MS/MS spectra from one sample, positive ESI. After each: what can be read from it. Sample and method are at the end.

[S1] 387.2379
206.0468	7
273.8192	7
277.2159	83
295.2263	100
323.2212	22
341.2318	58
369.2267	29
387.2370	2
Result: Likely formula C20H34O7 ([M+H]+, ion C20H35O7+). Confidence 0.92. tR 1278 s.
Peaks: 277.2159: C18H29O2+ | 295.2263: C18H31O3+ (C2H4O4 lost) | 323.2212: C19H31O4+ (CH2O2 + H2O lost) | 341.2318: C19H33O5+ (CH2O2 lost) | 369.2267: C20H33O6+ (H2O lost) | 387.2370: precursor

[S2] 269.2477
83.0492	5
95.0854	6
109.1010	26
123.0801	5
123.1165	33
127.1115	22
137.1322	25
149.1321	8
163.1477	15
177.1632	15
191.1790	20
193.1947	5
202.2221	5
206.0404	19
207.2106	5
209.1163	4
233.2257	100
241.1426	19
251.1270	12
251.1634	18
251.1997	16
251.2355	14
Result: Likely formula C17H32O2 ([M+H]+, ion C17H33O2+). Confidence 0.91. tR 1458 s.
Peaks: 83.0492: C5H7O+ | 95.0854: C7H11+ | 109.1010: C8H13+ | 123.0801: C8H11O+ | 123.1165: C9H15+ | 127.1115: C8H15O+ | 137.1322: C10H17+ | 191.1790: C14H23+ (C3H10O2 lost) | 193.1947: C14H25+ (C3H8O2 lost) | 207.2106: C15H27+ (C2H6O2 lost) | 233.2257: C17H29+ (2 H2O lost)
Chance of each structure for C17H32O2 [M+H]+: CC1CC(C(C)(C)C2CCC(O)C(C)C2)CCC1O (0.07) | CC(O)CC1C(C)(O)CCC2C(C)(C)CCCC21C (0.06) | CCC1(O)CCC2C(C)(C)CCCC2(C)C1CCO (0.03) | other (0.84)

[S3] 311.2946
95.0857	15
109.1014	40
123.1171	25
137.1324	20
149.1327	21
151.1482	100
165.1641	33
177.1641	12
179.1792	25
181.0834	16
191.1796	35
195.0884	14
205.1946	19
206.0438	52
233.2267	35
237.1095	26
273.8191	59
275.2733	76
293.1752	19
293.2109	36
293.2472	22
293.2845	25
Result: The ion is C20H39O2+. Confidence 0.98. tR 1703 s.
Peaks: 95.0857: C7H11+ | 109.1014: C8H13+ | 123.1171: C9H15+ | 137.1324: C10H17+ | 149.1327: C11H17+ | 151.1482: C11H19+ | 165.1641: C12H21+ | 179.1792: C13H23+ | 233.2267: C17H29+ (C3H10O2 lost) | 275.2733: C20H35+ (2 H2O lost) | 293.2845: C20H37O+ (H2O lost)

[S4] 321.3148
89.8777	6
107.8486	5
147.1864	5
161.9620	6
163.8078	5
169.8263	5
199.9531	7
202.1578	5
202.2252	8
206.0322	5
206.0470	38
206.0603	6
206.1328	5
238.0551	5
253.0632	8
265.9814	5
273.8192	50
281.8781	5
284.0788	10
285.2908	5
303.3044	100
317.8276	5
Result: The ion is C22H41O+. Another ion of the same compound would help confirm this. Confidence 0.93. tR 2225 s.
Peaks: 303.3044: C22H39+ (H2O lost)

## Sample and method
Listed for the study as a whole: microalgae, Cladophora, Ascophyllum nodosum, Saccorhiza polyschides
Acquired on: LTQ Orbitrap
Study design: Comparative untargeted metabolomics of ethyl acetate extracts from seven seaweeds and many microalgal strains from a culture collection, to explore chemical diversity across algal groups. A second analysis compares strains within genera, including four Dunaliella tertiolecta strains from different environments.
Strain: CCAP 66-21A
Extract: ethyl acetate
Material: microalgal culture extract
Dataset: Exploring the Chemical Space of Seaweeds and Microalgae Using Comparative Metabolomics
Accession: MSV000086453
